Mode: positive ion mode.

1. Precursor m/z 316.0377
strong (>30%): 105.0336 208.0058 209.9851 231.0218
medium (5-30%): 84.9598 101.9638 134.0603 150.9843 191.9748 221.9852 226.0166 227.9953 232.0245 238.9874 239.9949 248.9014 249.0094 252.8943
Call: Not annotated. Observed at 8.0 min.

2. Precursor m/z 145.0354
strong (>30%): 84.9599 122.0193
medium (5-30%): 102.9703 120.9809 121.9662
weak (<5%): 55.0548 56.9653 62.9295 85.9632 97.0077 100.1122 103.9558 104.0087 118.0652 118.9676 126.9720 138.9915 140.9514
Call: Unknown. Observed at 8.3 min.

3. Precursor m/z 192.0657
strong (>30%): 146.0603 [C9H8NO+ (loss of CH2O2)]
medium (5-30%): 128.1071 133.0649 [C9H9O+ (loss of CHNO2)] 192.0656 [precursor]
weak (<5%): 91.0543 105.0701 107.0493 107.0855 120.0805 123.0805 131.0860 132.0443 133.1014 145.0654 145.1016 146.0966 147.0636 174.0554 [C10H8NO2+ (loss of H2O)]
Call: Ion C10H10NO3+, likely [M+H]+ of C10H9NO3; structure open. Confidence 0.96. Observed at 8.9 min.
Possible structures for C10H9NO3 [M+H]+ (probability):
- 11% 5-hydroxyindole-3-acetic acid, O=C(O)Cc1c[nH]c2ccc(O)cc12
- 4% (2-oxo-2,3-dihydro-1H-indol-3-yl)acetic acid, O=C(O)CC1C(O)=Nc2ccccc21
- 85% other

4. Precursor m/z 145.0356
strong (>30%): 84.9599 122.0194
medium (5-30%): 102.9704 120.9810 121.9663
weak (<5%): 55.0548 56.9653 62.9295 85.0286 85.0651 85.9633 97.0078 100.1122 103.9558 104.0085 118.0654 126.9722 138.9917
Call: Unassigned. Observed at 8.5 min.

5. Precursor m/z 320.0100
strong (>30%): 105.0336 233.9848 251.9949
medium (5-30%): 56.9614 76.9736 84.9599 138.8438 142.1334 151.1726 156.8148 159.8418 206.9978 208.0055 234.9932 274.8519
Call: No confident match or formula. Observed at 8.3 min.

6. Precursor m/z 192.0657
strong (>30%): 146.0603 [C9H8NO+ (loss of CH2O2)]
medium (5-30%): 128.1071 131.0854 133.0648 [C9H9O+ (loss of CHNO2)] 133.1014 145.1011 147.1172 174.0551 [C10H8NO2+ (loss of H2O)] 192.0648 [precursor]
weak (<5%): 91.0545 95.0857 105.0699 [C8H9+ (loss of C2HNO3)] 107.0493 131.0687 132.0448 135.0444 146.0969 147.0807
Call: Ion C10H10NO3+, likely [M+H]+ of C10H9NO3; structure open. Confidence 0.95. Observed at 8.6 min.
Possible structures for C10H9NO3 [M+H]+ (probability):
- 11% 5-hydroxyindole-3-acetic acid, O=C(O)Cc1c[nH]c2ccc(O)cc12
- 4% (2-oxo-2,3-dihydro-1H-indol-3-yl)acetic acid, O=C(O)CC1C(O)=Nc2ccccc21
- 85% other

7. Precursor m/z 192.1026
strong (>30%): 128.1070 146.0600 [C9H8NO+ (loss of C2H6O)] 146.0965 [C10H12N+ (loss of CH2O2)]
medium (5-30%): 58.0657 [C3H8N+ (loss of C8H6O2)] 105.0699 [C8H9+ (loss of C3H5NO2)] 107.9669 108.9045 120.0809 [C8H10N+ (loss of C3H4O2)] 133.0648 [C9H9O+ (loss of C2H5NO)] 133.1012 [C10H13+ (loss of CHNO2)] 192.1021 [precursor]
weak (<5%): 91.0542 [C7H7+ (loss of C4H7NO2)] 123.9645 147.0999 149.0824 149.9315 150.1035 151.0986
Call: The ion is C11H14NO2+. Confidence 1.00. Observed at 7.7 min.

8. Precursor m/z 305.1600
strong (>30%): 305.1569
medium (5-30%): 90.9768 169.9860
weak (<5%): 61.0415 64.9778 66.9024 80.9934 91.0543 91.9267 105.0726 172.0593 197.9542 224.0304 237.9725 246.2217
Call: No confident match or formula. Observed at 7.7 min.

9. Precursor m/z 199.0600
strong (>30%): 74.0968 95.0494 [C6H7O+ (loss of C3H4O4)] 135.0807 140.0470 [C7H8O3+•] 155.0705 [C8H11O3+ (loss of CO2)]
medium (5-30%): 69.0703 [C5H9+ (loss of C4H2O5)] 79.0545 [C6H7+ (loss of C3H4O5)] 81.0701 [C6H9+ (loss of C3H2O5)] 83.0857 [C6H11+ (loss of C3O5)] 93.0701 [C7H9+ (loss of C2H2O5)] 100.0758 107.0859 121.1015 123.0442 [C7H7O2+ (loss of C2H4O3)] 135.1172 153.0914 163.0754 181.0858
Call: Ion C9H11O5+, likely [M+H]+ of C9H10O5; structure open. Class: Benzene and substituted derivatives. Confidence 1.00. Observed at 8.6 min.
Possible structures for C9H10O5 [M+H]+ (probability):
- 23% Syringic acid, COc1cc(C(=O)O)cc(OC)c1O
- 16% 3-Hydroxy-4,5-dimethoxybenzoic acid, COc1cc(C(=O)O)cc(O)c1OC
- 61% other

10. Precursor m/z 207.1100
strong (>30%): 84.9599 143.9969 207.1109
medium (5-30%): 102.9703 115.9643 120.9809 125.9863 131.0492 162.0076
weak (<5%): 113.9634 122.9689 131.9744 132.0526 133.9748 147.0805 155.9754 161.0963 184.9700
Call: Not annotated. Observed at 8.0 min.

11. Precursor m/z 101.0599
strong (>30%): 55.0548 [C4H7+ (loss of CH2O2)] 56.0501 59.0497 [C3H7O+ (loss of C2H2O)] 59.0609 83.0494 [C5H7O+ (loss of H2O)]
medium (5-30%): 55.0185 [C3H3O+ (loss of C2H6O)] 56.9655 60.0450 72.0447 73.0288 [C3H5O2+ (loss of C2H4)] 74.0605 83.0243 83.0606 84.0448 85.0286 [C4H5O2+ (loss of CH4)] 89.0021 98.0072 101.0600 [precursor]
Call: Ion C5H9O2+, likely [M+H]+ of C5H8O2; structure open. Confidence 0.94. Observed at 8.6 min.
Possible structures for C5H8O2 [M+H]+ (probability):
- 25% 5-valerolactone, O=C1CCCCO1
- 11% pent-2-enoic acid, CCC=CC(=O)O
- 3% 4-ethyloxetan-2-one, CCC1CC(=O)O1
- 3% Cyclobutanecarboxylic acid, O=C(O)C1CCC1
- 58% other

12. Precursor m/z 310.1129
strong (>30%): 60.0451 [C2H6NO+] 121.0287 [C7H5O2+ (loss of C4H15NO7)] 167.0343 [C8H7O4+ (loss of C3H13NO5)] 179.0345 [C9H7O4+ (loss of C2H13NO5)] 197.0448 [C9H9O5+ (loss of C2H11NO4)] 232.0820 [C9H14NO6+ (loss of C2H6O3)] 274.0920 [C11H16NO7+ (loss of 2 H2O)]
medium (5-30%): 103.0390 [C4H7O3+] 112.0396 [C5H6NO2+ (loss of C6H14O7)] 130.0503 [C5H8NO3+ (loss of C6H12O6)] 151.0394 [C8H7O3+ (loss of C3H13NO6)] 154.0499 [C7H8NO3+ (loss of C4H12O6)] 166.0503 [C8H8NO3+ (loss of C3H12O6)] 172.0607 [C7H10NO4+ (loss of C4H10O5)] 196.0598 [C9H10NO4+ (loss of C2H10O5)] 214.0712 [C9H12NO5+ (loss of C2H8O4)] 215.0556 [C9H11O6+ (loss of C2H9NO3)] 292.1026 [C11H18NO8+ (loss of H2O)]
Call: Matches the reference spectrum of N-acetylneuraminate. Formula C11H19NO9, ion [M+H]+, structure CC(O)=NC1C(O)CC(O)(C(=O)O)OC1C(O)C(O)CO. Alternative with the same formula: Aceneuramic acid (CC(=O)NC(C(O)CC(=O)C(=O)O)C(O)C(O)C(O)CO). Observed at 8.6 min.

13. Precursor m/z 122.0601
strong (>30%): 79.0545 [C6H7+ (loss of HNCO)] 105.0337 [C7H5O+ (loss of NH3)] 122.0602 [precursor]
medium (5-30%): 79.0181 [C5H3O+ (loss of C2H5N)] 88.0233 95.0493 [C6H7O+ (loss of HCN)]
weak (<5%): 56.9653 67.0547 80.0578 81.0702 93.0701 95.0856 105.0698 106.0370
Call: The ion is C7H8NO+. Confidence 1.00. Observed at 8.5 min.

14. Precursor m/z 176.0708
strong (>30%): 130.0653 [C9H8N+ indolylmethyl (quinolinium)]
medium (5-30%): 55.9350 125.0026 125.9611 128.9509 135.9455 146.9614 153.9561 176.0707 [precursor]
weak (<5%): 88.9685 90.9479 97.0077 106.9920 107.9505 114.9718 131.0687 158.0030 158.9615
Call: Best structure, with high confidence: Indole-3-acetic acid, O=C(O)Cc1c[nH]c2ccccc12 (C10H9NO2, [M+H]+). Confidence 0.90. Observed at 8.3 min.
Possible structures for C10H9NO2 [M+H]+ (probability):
- 90% Indole-3-acetic acid, O=C(O)Cc1c[nH]c2ccccc12
- 10% other

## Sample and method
Organism or sample type: Homo sapiens
MS platform: Q Exactive
Preparation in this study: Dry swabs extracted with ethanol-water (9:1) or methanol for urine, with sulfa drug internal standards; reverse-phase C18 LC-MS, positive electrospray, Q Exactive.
Clinical group: healthy
Extract: methanol
Method: C18 positive ESI, Q Exactive
Material: urine
Project: Amerindians UrbanizationGradient
Accession: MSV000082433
